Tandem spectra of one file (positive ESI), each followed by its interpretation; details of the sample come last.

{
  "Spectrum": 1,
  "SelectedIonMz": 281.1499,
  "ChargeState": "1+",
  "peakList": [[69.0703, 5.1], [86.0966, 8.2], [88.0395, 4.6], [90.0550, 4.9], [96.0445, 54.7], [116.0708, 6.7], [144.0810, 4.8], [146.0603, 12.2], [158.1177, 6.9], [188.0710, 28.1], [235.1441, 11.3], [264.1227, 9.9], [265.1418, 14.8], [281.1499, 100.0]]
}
Ion C14H21N2O4+, likely [M+H]+ of C14H20N2O4; structure open. Confidence 0.81. Eluted at 2.4 min.
Structure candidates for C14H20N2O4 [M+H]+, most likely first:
  3-methyl-2-(2-pyridin-3-yloxypropanoylamino)pentanoic acid, CCC(C)C(NC(=O)C(C)Oc1cccnc1)C(=O)O, p=19%
  not listed, p=81%
Annotated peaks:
  281.1499 = precursor
  264.1227 = C14H18NO4+ (NH3 lost)
  235.1441 = C13H19N2O2+ (CH2O2 lost)
  188.0710 = C11H10NO2+ (C3H11NO2 lost)
  158.1177 = C8H16NO2+
  146.0603 = C9H8NO+
  144.0810 = C10H10N+
  116.0708 = C5H10NO2+
  96.0445 = C5H6NO+
  90.0550 = C3H8NO2+
  88.0395 = C3H6NO2+
  86.0966 = C5H12N+
  69.0703 = C5H9+

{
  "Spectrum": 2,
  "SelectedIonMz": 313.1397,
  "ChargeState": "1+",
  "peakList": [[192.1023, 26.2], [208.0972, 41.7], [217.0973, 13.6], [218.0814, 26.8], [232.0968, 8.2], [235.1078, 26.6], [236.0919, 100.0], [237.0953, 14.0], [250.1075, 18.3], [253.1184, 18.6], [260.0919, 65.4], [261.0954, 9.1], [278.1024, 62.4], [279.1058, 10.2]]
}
Ion C14H21N2O6+, likely [M+H]+ of C14H20N2O6; structure open. Confidence 0.85. Eluted at 2.0 min.
Annotated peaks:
  278.1024 = C14H16NO5+ (H2O + NH3 lost)
  260.0919 = C14H14NO4+ (2 H2O + NH3 lost)
  253.1184 = C12H17N2O4+ (C2H4O2 lost)
  250.1075 = C13H16NO4+ (CH5NO2 lost)
  236.0919 = C12H14NO4+ (C2H7NO2 lost)
  235.1078 = C12H15N2O3+ (C2H6O3 lost)
  232.0968 = C13H14NO3+ (CH7NO3 lost)
  218.0814 = C12H12NO3+ (C2H9NO3 lost)
  217.0973 = C12H13N2O2+ (C2H8O4 lost)
  208.0972 = C11H14NO3+
  192.1023 = C11H14NO2+

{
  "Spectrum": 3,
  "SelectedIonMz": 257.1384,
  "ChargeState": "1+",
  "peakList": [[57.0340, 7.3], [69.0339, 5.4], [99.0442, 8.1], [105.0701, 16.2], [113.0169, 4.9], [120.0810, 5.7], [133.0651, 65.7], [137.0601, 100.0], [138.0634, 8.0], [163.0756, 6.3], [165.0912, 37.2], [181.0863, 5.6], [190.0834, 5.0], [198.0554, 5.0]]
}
Ion C13H21O5+, likely [M+H]+ of C13H20O5; structure open. Confidence 0.96. Eluted at 2.4 min.
Structure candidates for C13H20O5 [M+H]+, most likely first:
  2-[4-(3-Hydroxypropyl)-2-methoxyphenoxy]-1,3-propanediol, COc1cc(CCCO)ccc1OC(CO)CO, p=17%
  not listed, p=83%
Annotated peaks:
  181.0863 = C10H13O3+ (C3H8O2 lost)
  165.0912 = C10H13O2+ (C3H8O3 lost)
  163.0756 = C10H11O2+ (C3H10O3 lost)
  137.0601 = C8H9O2+
  133.0651 = C9H9O+
  105.0701 = C8H9+
  99.0442 = C5H7O2+
  69.0339 = C4H5O+
  57.0340 = C3H5O+

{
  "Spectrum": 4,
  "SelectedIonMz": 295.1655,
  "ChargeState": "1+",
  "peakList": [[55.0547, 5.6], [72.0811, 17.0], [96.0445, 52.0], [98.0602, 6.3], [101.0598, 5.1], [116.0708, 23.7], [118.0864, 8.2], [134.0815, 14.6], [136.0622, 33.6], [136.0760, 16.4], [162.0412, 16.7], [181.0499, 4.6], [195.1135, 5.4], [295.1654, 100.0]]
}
Composition C15H23N2O4+; not identified further. Confidence 1.00. Eluted at 2.1 min.
Annotated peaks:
  295.1654 = precursor
  195.1135 = C10H15N2O2+
  181.0499 = C9H9O4+
  136.0760 = C8H10NO+
  134.0815 = C5H12NO3+
  118.0864 = C5H12NO2+
  116.0708 = C5H10NO2+
  101.0598 = C5H9O2+
  98.0602 = C5H8NO+
  96.0445 = C5H6NO+
  72.0811 = C4H10N+
  55.0547 = C4H7+

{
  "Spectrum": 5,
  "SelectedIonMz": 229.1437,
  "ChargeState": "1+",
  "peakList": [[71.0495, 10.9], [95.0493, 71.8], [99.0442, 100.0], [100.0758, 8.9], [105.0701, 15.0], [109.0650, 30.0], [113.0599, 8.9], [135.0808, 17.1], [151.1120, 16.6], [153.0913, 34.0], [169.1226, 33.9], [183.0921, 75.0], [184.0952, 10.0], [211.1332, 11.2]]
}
Ion C12H21O4+, likely [M+H]+ of C12H20O4; structure open. Confidence 0.93. Eluted at 2.3 min.
Structure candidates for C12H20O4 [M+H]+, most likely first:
  11-hydroxydodecane-2,5,8-trione, CC(=O)CCC(=O)CCC(=O)CCC(C)O, p=10%
  not listed, p=90%
Annotated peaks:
  211.1332 = C12H19O3+ (H2O lost)
  169.1226 = C10H17O2+ (C2H4O2 lost)
  153.0913 = C9H13O2+ (C3H8O2 lost)
  151.1120 = C10H15O+ (C2H6O3 lost)
  135.0808 = C9H11O+ (C3H10O3 lost)
  113.0599 = C6H9O2+
  109.0650 = C7H9O+
  105.0701 = C8H9+
  99.0442 = C5H7O2+
  95.0493 = C6H7O+
  71.0495 = C4H7O+

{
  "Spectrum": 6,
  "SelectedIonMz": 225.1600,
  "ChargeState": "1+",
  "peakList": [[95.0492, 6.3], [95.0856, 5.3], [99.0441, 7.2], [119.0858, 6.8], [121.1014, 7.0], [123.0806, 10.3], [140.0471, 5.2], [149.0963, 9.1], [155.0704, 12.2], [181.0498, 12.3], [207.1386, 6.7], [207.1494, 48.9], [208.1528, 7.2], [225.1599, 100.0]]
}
Ion formula probably C12H21N2O2+. Confidence 0.90. Eluted at 2.4 min.
Annotated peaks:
  225.1599 = precursor
  207.1494 = C12H19N2O+ (H2O lost)
  149.0963 = C10H13O+ (C2H8N2O lost)
  123.0806 = C8H11O+
  121.1014 = C9H13+
  119.0858 = C9H11+
  99.0441 = C5H7O2+
  95.0856 = C7H11+
  95.0492 = C6H7O+

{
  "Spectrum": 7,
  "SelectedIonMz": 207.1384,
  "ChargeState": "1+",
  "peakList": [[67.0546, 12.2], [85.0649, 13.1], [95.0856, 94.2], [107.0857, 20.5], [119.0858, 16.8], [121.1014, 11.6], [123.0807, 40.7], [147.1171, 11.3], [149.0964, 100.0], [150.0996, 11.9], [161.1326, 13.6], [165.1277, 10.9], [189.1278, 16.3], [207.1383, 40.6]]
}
Composition C13H19O2+; not identified further. Confidence 1.00. Eluted at 2.4 min.
Annotated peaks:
  207.1383 = precursor
  189.1278 = C13H17O+ (H2O lost)
  165.1277 = C11H17O+ (C2H2O lost)
  161.1326 = C12H17+ (CH2O2 lost)
  149.0964 = C10H13O+ (C3H6O lost)
  147.1171 = C11H15+ (C2H4O2 lost)
  123.0807 = C8H11O+ (C5H8O lost)
  121.1014 = C9H13+ (C4H6O2 lost)
  119.0858 = C9H11+ (C4H8O2 lost)
  107.0857 = C8H11+
  95.0856 = C7H11+
  85.0649 = C5H9O+
  67.0546 = C5H7+

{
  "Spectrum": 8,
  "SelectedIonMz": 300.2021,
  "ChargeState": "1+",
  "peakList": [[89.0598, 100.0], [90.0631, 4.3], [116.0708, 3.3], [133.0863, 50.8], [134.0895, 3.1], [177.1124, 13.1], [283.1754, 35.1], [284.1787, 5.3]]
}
[M+NH4]+ of C12H26O7: Hexaethylene glycol, OCCOCCOCCOCCOCCOCCO. Likely class: Organooxygen compounds. Confidence 0.94. Eluted at 1.9 min.
Structure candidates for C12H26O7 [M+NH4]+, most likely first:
  Hexaethylene glycol, OCCOCCOCCOCCOCCOCCO, p=94%
  not listed, p=6%
Annotated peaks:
  283.1754 = C12H27O7+ (NH3 lost)
  133.0863 = C6H13O3+
  89.0598 = C4H9O2+

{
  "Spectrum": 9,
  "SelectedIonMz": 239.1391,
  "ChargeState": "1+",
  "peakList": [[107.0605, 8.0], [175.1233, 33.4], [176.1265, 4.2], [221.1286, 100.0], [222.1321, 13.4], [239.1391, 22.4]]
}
Composition C12H19N2O3+; not identified further. Confidence 1.00. Eluted at 2.2 min.
Annotated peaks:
  239.1391 = precursor
  221.1286 = C12H17N2O2+ (H2O lost)
  175.1233 = C11H15N2+ (CH2O2 + H2O lost)
  107.0605 = C6H7N2+

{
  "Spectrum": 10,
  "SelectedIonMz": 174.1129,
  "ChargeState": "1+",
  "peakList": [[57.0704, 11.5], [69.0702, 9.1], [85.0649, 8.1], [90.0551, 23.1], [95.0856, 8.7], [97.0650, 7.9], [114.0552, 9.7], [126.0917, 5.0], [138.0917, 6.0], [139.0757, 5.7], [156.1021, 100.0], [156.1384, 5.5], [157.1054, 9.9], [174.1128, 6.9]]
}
Ion C8H16NO3+, likely [M+H]+ of C8H15NO3; structure open. Confidence 0.76. Eluted at 2.0 min.
Annotated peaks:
  174.1128 = precursor
  156.1021 = C8H14NO2+ (H2O lost)
  139.0757 = C8H11O2+ (H2O + NH3 lost)
  138.0917 = C8H12NO+ (2 H2O lost)
  126.0917 = C7H12NO+ (CH4O2 lost)
  114.0552 = C5H8NO2+ (C3H8O lost)
  97.0650 = C6H9O+ (C2H7NO2 lost)
  95.0856 = C7H11+ (CH5NO3 lost)
  90.0551 = C3H8NO2+ (C5H8O lost)
  85.0649 = C5H9O+ (C3H7NO2 lost)
  69.0702 = C5H9+
  57.0704 = C4H9+

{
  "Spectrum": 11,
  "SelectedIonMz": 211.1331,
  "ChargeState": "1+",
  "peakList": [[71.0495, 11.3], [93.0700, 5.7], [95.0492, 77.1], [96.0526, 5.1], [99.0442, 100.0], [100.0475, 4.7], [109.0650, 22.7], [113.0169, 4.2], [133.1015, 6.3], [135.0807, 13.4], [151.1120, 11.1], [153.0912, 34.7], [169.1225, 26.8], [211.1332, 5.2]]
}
Composition C12H19O3+; not identified further. Confidence 1.00. Eluted at 2.3 min.
Annotated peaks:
  211.1332 = precursor
  169.1225 = C10H17O2+ (C2H2O lost)
  153.0912 = C9H13O2+ (C3H6O lost)
  151.1120 = C10H15O+ (C2H4O2 lost)
  135.0807 = C9H11O+ (C3H8O2 lost)
  133.1015 = C10H13+ (C2H6O3 lost)
  109.0650 = C7H9O+
  99.0442 = C5H7O2+
  95.0492 = C6H7O+
  93.0700 = C7H9+
  71.0495 = C4H7O+

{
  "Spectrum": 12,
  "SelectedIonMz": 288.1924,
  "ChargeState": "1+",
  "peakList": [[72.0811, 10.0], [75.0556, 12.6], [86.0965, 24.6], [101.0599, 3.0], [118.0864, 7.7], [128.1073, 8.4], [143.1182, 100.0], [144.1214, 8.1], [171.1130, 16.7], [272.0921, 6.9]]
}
Ion C13H26N3O4+, likely [M+H]+ of C13H25N3O4; structure open. Confidence 0.94. Eluted at 2.0 min.
Structure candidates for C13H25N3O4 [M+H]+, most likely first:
  Gly-Ile-Val, CCC(C)C(NC(=O)CN)C(=O)NC(C(=O)O)C(C)C, p=23%
  Gly-Leu-Val, CC(C)CC(NC(=O)CN)C(=O)NC(C(=O)O)C(C)C, p=7%
  not listed, p=70%
Annotated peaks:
  171.1130 = C8H15N2O2+
  143.1182 = C7H15N2O+
  128.1073 = C7H14NO+
  118.0864 = C5H12NO2+
  86.0965 = C5H12N+
  75.0556 = C2H7N2O+
  72.0811 = C4H10N+

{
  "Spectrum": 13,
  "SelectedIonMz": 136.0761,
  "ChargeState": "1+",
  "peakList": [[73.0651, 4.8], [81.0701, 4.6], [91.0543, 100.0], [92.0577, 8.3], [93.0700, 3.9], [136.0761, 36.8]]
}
Composition C8H10NO+; not identified further. Confidence 1.00. Eluted at 2.0 min.
Annotated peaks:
  136.0761 = precursor
  91.0543 = C7H7+ (CH3NO lost)
  81.0701 = C6H9+ (C2HNO lost)

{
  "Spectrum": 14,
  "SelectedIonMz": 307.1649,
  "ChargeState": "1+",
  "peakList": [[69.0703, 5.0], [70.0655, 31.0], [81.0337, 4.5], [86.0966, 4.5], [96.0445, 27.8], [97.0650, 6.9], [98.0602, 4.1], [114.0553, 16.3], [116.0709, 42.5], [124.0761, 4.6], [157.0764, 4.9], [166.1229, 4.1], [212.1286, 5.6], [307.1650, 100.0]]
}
Composition C16H23N2O4+; not identified further. Confidence 0.94. Eluted at 2.2 min.
Annotated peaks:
  307.1650 = precursor
  212.1286 = C11H18NO3+ (C5H5NO lost)
  166.1229 = C10H16NO+
  157.0764 = C10H9N2+
  124.0761 = C7H10NO+
  116.0709 = C5H10NO2+
  114.0553 = C5H8NO2+
  98.0602 = C5H8NO+
  97.0650 = C6H9O+
  96.0445 = C5H6NO+
  86.0966 = C5H12N+
  81.0337 = C5H5O+
  70.0655 = C4H8N+
  69.0703 = C5H9+

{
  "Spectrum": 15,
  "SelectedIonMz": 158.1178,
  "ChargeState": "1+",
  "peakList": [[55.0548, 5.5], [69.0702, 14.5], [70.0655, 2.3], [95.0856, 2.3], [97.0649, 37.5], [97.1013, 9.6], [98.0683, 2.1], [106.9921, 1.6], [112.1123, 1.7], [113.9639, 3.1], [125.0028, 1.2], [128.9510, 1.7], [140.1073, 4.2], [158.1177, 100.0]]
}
Composition C8H16NO2+; not identified further. Confidence 1.00. Eluted at 2.1 min.
Annotated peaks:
  158.1177 = precursor
  140.1073 = C8H14NO+ (H2O lost)
  112.1123 = C7H14N+ (CH2O2 lost)
  97.1013 = C7H13+ (CH3NO2 lost)
  97.0649 = C6H9O+ (C2H7NO lost)
  95.0856 = C7H11+ (CH5NO2 lost)
  70.0655 = C4H8N+ (C4H8O2 lost)
  69.0702 = C5H9+ (C3H7NO2 lost)
  55.0548 = C4H7+

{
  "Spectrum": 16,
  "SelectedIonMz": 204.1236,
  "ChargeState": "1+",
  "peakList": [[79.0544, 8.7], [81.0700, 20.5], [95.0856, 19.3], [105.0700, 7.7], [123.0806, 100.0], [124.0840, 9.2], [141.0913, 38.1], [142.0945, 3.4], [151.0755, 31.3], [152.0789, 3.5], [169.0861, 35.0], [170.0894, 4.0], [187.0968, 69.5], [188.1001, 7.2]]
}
Composition C9H18NO4+; not identified further. Confidence 1.00. Eluted at 2.4 min.
Annotated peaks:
  187.0968 = C9H15O4+ (NH3 lost)
  169.0861 = C9H13O3+ (H2O + NH3 lost)
  151.0755 = C9H11O2+ (2 H2O + NH3 lost)
  141.0913 = C8H13O2+ (CH5NO2 lost)
  123.0806 = C8H11O+ (CH7NO3 lost)
  105.0700 = C8H9+ (CH9NO4 lost)
  95.0856 = C7H11+
  81.0700 = C6H9+
  79.0544 = C6H7+

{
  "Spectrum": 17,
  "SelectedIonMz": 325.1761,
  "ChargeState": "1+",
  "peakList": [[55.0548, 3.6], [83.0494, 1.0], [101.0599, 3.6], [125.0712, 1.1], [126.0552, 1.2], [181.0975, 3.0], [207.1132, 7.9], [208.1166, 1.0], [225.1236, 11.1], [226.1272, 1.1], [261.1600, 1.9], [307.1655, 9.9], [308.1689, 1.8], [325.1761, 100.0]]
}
Ion formula probably C16H25N2O5+. Confidence 0.80. Eluted at 2.4 min.
Annotated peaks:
  325.1761 = precursor
  307.1655 = C16H23N2O4+ (H2O lost)
  261.1600 = C15H21N2O2+ (CH2O2 + H2O lost)
  225.1236 = C11H17N2O3+
  207.1132 = C11H15N2O2+
  181.0975 = C9H13N2O2+
  126.0552 = C6H8NO2+
  125.0712 = C6H9N2O+
  101.0599 = C5H9O2+
  83.0494 = C5H7O+
  55.0548 = C4H7+

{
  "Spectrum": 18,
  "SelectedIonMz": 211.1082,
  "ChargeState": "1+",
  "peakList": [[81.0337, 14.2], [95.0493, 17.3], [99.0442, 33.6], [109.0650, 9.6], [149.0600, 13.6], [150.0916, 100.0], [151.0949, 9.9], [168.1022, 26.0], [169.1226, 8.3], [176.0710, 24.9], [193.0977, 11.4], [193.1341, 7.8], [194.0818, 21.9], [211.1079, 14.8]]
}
Ion C10H15N2O3+, likely [M+H]+ of C10H14N2O3; structure open. Confidence 0.91. Eluted at 2.2 min.
Annotated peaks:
  211.1079 = precursor
  194.0818 = C10H12NO3+ (NH3 lost)
  193.0977 = C10H13N2O2+ (H2O lost)
  176.0710 = C10H10NO2+ (H2O + NH3 lost)
  168.1022 = C9H14NO2+ (HNCO lost)
  150.0916 = C9H12NO+ (CH3NO2 lost)
  149.0600 = C9H9O2+ (CH6N2O lost)
  109.0650 = C7H9O+
  99.0442 = C5H7O2+
  95.0493 = C6H7O+
  81.0337 = C5H5O+

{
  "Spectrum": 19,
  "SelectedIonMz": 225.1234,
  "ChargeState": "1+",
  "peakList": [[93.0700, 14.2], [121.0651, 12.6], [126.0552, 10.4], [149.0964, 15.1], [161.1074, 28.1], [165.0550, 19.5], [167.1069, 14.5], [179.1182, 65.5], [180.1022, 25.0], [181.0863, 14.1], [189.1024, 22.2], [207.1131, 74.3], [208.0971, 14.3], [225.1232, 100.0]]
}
Composition C11H17N2O3+; not identified further. Confidence 0.99. Eluted at 2.2 min.
Annotated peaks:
  225.1232 = precursor
  208.0971 = C11H14NO3+ (NH3 lost)
  207.1131 = C11H15N2O2+ (H2O lost)
  189.1024 = C11H13N2O+ (2 H2O lost)
  181.0863 = C10H13O3+ (CH4N2 lost)
  180.1022 = C10H14NO2+ (CH3NO lost)
  179.1182 = C10H15N2O+ (CH2O2 lost)
  167.1069 = C10H15O2+ (CH2N2O lost)
  165.0550 = C9H9O3+ (C2H8N2 lost)
  161.1074 = C10H13N2+ (CH2O2 + H2O lost)
  149.0964 = C10H13O+ (CH4N2O2 lost)
  126.0552 = C6H8NO2+ (C5H9NO lost)
  121.0651 = C8H9O+
  93.0700 = C7H9+

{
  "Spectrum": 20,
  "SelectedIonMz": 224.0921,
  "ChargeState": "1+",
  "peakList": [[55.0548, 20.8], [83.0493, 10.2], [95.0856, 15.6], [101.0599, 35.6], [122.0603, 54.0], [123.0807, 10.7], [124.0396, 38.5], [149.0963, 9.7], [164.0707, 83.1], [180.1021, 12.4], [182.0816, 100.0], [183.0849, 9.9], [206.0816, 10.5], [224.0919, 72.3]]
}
Ion C11H14NO4+, likely [M+H]+ of C11H13NO4; structure open. Confidence 0.94. Eluted at 2.4 min.
Annotated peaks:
  224.0919 = precursor
  206.0816 = C11H12NO3+ (H2O lost)
  182.0816 = C9H12NO3+ (C2H2O lost)
  180.1021 = C10H14NO2+ (CO2 lost)
  164.0707 = C9H10NO2+ (C2H4O2 lost)
  149.0963 = C10H13O+ (CHNO3 lost)
  124.0396 = C6H6NO2+
  123.0807 = C8H11O+
  122.0603 = C7H8NO+
  101.0599 = C5H9O2+
  95.0856 = C7H11+
  83.0493 = C5H7O+
  55.0548 = C4H7+

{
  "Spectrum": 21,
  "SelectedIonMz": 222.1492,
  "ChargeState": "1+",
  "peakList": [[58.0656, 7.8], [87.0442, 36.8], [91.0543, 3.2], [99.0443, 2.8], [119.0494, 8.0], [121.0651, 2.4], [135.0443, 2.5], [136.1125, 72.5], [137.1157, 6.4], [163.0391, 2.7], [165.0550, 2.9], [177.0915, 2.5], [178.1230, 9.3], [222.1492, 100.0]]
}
Composition C13H20NO2+; not identified further. Confidence 0.99. Eluted at 2.2 min.
Annotated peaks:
  222.1492 = precursor
  178.1230 = C11H16NO+ (C2H4O lost)
  136.1125 = C9H14N+ (C4H6O2 lost)
  119.0494 = C8H7O+
  91.0543 = C7H7+
  87.0442 = C4H7O2+
  58.0656 = C3H8N+

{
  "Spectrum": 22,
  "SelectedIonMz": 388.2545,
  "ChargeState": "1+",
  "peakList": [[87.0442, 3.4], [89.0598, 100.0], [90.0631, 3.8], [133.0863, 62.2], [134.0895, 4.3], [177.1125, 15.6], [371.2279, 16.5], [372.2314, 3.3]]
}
[M+NH4]+ of C16H34O9: Octaethylene glycol, OCCOCCOCCOCCOCCOCCOCCOCCO. Likely class: Organooxygen compounds. Confidence 0.90. Eluted at 2.4 min.
Structure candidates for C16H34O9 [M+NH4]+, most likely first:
  Octaethylene glycol, OCCOCCOCCOCCOCCOCCOCCOCCO, p=90%
  not listed, p=10%
Annotated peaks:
  371.2279 = C16H35O9+ (NH3 lost)
  177.1125 = C8H17O4+
  133.0863 = C6H13O3+
  89.0598 = C4H9O2+

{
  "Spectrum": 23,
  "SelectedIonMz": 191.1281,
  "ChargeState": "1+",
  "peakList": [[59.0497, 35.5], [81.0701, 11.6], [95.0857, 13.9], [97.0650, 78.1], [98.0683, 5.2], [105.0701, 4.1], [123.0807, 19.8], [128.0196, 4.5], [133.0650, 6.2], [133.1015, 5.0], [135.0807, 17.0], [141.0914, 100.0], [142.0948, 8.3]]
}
Ion C9H19O4+, likely [M+H]+ of C9H18O4; structure open. Confidence 0.95. Eluted at 2.3 min.
Structure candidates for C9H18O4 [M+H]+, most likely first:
  2-(methoxymethyl)-4,6-dimethyloxane-3,5-diol, COCC1OC(C)C(O)C(C)C1O, p=4%
  methyl (6S)-6,8-dihydroxyoctanoate, COC(=O)CCCCC(O)CCO, p=4%
  2-(methoxymethyl)-5,6-dimethyloxane-3,4-diol, COCC1OC(C)C(C)C(O)C1O, p=4%
  not listed, p=88%
Annotated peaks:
  141.0914 = C8H13O2+ (CH6O2 lost)
  123.0807 = C8H11O+ (CH8O3 lost)
  105.0701 = C8H9+ (CH10O4 lost)
  97.0650 = C6H9O+ (C3H10O3 lost)
  95.0857 = C7H11+ (C2H8O4 lost)
  81.0701 = C6H9+
  59.0497 = C3H7O+

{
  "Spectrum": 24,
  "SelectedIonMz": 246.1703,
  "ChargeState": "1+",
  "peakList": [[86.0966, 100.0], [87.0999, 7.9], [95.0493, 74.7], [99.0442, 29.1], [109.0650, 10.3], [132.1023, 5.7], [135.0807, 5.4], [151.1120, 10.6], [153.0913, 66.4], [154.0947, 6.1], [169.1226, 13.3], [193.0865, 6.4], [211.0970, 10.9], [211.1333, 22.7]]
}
Composition C12H24NO4+; not identified further. Confidence 0.98. Eluted at 2.1 min.
Annotated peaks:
  211.1333 = C12H19O3+ (H2O + NH3 lost)
  169.1226 = C10H17O2+ (C2H7NO2 lost)
  153.0913 = C9H13O2+ (C3H11NO2 lost)
  151.1120 = C10H15O+ (C2H9NO3 lost)
  135.0807 = C9H11O+
  109.0650 = C7H9O+
  99.0442 = C5H7O2+
  95.0493 = C6H7O+

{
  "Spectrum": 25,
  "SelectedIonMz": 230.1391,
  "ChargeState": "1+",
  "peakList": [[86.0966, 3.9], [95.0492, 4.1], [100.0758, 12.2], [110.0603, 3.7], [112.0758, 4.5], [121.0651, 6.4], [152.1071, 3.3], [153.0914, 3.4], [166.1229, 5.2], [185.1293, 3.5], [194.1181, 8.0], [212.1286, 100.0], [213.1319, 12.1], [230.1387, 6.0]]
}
Ion C11H20NO4+, likely [M+H]+ of C11H19NO4; structure open. Confidence 0.83. Eluted at 2.0 min.
Annotated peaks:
  230.1387 = precursor
  212.1286 = C11H18NO3+ (H2O lost)
  194.1181 = C11H16NO2+ (2 H2O lost)
  166.1229 = C10H16NO+ (CH2O2 + H2O lost)
  121.0651 = C8H9O+
  112.0758 = C6H10NO+
  100.0758 = C5H10NO+
  95.0492 = C6H7O+

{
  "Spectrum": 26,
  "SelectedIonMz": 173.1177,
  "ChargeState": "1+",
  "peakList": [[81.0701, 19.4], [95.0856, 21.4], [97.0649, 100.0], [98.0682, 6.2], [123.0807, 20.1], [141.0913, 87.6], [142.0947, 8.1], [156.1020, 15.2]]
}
Ion C9H17O3+, likely [M+H]+ of C9H16O3; structure open. Confidence 0.96. Eluted at 2.2 min.
Structure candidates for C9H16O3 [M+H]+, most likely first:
  methyl 3-(oxan-3-yl)propanoate, COC(=O)CCC1CCCOC1, p=11%
  not listed, p=89%
Annotated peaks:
  141.0913 = C8H13O2+ (CH4O lost)
  123.0807 = C8H11O+ (CH6O2 lost)
  97.0649 = C6H9O+ (C3H8O2 lost)
  95.0856 = C7H11+ (C2H6O3 lost)
  81.0701 = C6H9+ (C3H8O3 lost)

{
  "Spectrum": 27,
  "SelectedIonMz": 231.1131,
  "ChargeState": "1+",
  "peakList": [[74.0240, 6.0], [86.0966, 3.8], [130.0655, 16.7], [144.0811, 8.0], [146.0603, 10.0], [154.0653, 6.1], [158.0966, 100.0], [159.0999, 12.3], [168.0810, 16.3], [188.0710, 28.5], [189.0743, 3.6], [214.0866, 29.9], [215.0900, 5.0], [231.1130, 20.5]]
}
C13H14N2O2, seen as [M+H]+. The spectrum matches Tetrahydroharman-3-carboxylic acid, CC1NC(C(=O)O)Cc2c1[nH]c1ccccc21 (MSI level 2). Eluted at 2.2 min.
Annotated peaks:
  231.1130 = precursor
  214.0866 = C13H12NO2+ (NH3 lost)
  188.0710 = C11H10NO2+ (C2H5N lost)
  168.0810 = C12H10N+ (CH5NO2 lost)
  158.0966 = C11H12N+ (C2H3NO2 lost)
  154.0653 = C11H8N+ (C2H7NO2 lost)
  146.0603 = C9H8NO+ (C4H7NO lost)
  144.0811 = C10H10N+ (C3H5NO2 lost)
  130.0655 = C9H8N+ indolylmethyl (quinolinium)
  74.0240 = C2H4NO2+

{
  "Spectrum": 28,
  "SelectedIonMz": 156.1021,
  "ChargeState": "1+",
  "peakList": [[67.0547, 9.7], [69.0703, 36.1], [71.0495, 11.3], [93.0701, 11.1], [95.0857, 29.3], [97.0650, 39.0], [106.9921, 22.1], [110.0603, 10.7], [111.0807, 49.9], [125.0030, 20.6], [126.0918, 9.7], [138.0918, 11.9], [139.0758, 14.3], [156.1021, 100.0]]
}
Composition C8H14NO2+; not identified further. Confidence 1.00. Eluted at 2.3 min.
Annotated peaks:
  156.1021 = precursor
  139.0758 = C8H11O2+ (NH3 lost)
  138.0918 = C8H12NO+ (H2O lost)
  126.0918 = C7H12NO+ (CH2O lost)
  111.0807 = C7H11O+ (CH3NO lost)
  110.0603 = C6H8NO+ (C2H6O lost)
  97.0650 = C6H9O+ (C2H5NO lost)
  95.0857 = C7H11+ (CH3NO2 lost)
  93.0701 = C7H9+ (CH5NO2 lost)
  71.0495 = C4H7O+ (C4H7NO lost)
  69.0703 = C5H9+ (C3H5NO2 lost)
  67.0547 = C5H7+ (C3H7NO2 lost)

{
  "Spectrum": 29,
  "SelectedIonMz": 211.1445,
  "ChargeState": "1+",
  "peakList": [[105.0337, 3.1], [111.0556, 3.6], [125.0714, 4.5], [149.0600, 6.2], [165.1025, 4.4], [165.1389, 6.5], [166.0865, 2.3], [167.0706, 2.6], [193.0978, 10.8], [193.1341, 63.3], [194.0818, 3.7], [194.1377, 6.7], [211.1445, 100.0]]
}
Composition C11H19N2O2+; not identified further. Confidence 1.00. Eluted at 1.9 min.
Annotated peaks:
  211.1445 = precursor
  193.1341 = C11H17N2O+ (H2O lost)
  165.1389 = C10H17N2+ (CH2O2 lost)
  165.1025 = C9H13N2O+ (C2H6O lost)
  125.0714 = C6H9N2O+ (C5H10O lost)
  111.0556 = C5H7N2O+
  105.0337 = C7H5O+

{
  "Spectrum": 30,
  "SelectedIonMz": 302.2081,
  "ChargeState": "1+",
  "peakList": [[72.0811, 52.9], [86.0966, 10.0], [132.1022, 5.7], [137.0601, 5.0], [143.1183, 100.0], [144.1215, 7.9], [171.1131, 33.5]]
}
Ion C14H28N3O4+, likely [M+H]+ of C14H27N3O4; structure open. Confidence 0.98. Eluted at 2.2 min.
Structure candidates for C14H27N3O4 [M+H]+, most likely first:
  Ala-Val-Ile, CCC(C)C(NC(=O)C(NC(=O)C(C)N)C(C)C)C(=O)O, p=18%
  Ala-Val-Leu, CC(C)CC(NC(=O)C(NC(=O)C(C)N)C(C)C)C(=O)O, p=12%
  not listed, p=70%
Annotated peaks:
  171.1131 = C8H15N2O2+
  143.1183 = C7H15N2O+
  137.0601 = C8H9O2+
  132.1022 = C6H14NO2+
  86.0966 = C5H12N+
  72.0811 = C4H10N+

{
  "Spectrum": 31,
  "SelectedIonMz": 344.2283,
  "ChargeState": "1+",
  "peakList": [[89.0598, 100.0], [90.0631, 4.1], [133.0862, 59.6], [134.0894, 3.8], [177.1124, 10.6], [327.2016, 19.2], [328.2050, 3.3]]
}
[M+NH4]+ of C14H30O8: heptaethylene glycol, OCCOCCOCCOCCOCCOCCOCCO. Confidence 0.96. Eluted at 2.2 min.
Structure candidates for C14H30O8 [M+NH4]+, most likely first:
  heptaethylene glycol, OCCOCCOCCOCCOCCOCCOCCO, p=96%
  not listed, p=4%
Annotated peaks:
  327.2016 = C14H31O8+ (NH3 lost)
  177.1124 = C8H17O4+
  133.0862 = C6H13O3+
  89.0598 = C4H9O2+

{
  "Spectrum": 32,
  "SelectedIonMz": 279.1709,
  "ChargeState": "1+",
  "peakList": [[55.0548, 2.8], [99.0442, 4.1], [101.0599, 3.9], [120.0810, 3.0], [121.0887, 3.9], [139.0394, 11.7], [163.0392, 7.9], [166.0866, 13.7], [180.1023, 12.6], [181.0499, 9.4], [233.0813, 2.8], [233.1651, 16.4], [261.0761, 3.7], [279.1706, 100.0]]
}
Ion formula probably C15H23N2O3+. Confidence 0.81. Eluted at 2.3 min.
Annotated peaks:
  279.1706 = precursor
  233.1651 = C14H21N2O+ (CH2O2 lost)
  180.1023 = C10H14NO2+ (C5H9NO lost)
  166.0866 = C9H12NO2+
  163.0392 = C9H7O3+
  139.0394 = C7H7O3+
  121.0887 = C8H11N+•
  120.0810 = C8H10N+
  101.0599 = C5H9O2+
  99.0442 = C5H7O2+
  55.0548 = C4H7+

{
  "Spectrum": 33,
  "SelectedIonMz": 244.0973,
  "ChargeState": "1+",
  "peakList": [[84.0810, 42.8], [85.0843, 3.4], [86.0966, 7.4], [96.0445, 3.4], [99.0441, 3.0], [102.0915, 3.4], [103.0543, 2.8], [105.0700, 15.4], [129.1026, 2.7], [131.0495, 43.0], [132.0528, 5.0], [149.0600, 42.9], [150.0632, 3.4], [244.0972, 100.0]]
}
Ion formula probably C14H14NO3+. Confidence 0.81. Eluted at 2.0 min.
Annotated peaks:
  244.0972 = precursor
  149.0600 = C9H9O2+ (C5H5NO lost)
  131.0495 = C9H7O+
  105.0700 = C8H9+
  103.0543 = C8H7+
  99.0441 = C5H7O2+
  96.0445 = C5H6NO+

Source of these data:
Species: Homo sapiens
Mass spectrometer: Q Exactive
Study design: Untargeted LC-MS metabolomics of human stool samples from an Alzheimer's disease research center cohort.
Material: stool
Study: U19 Stanford ADRC Samples
Keywords: metabolomics, stool samples
Repository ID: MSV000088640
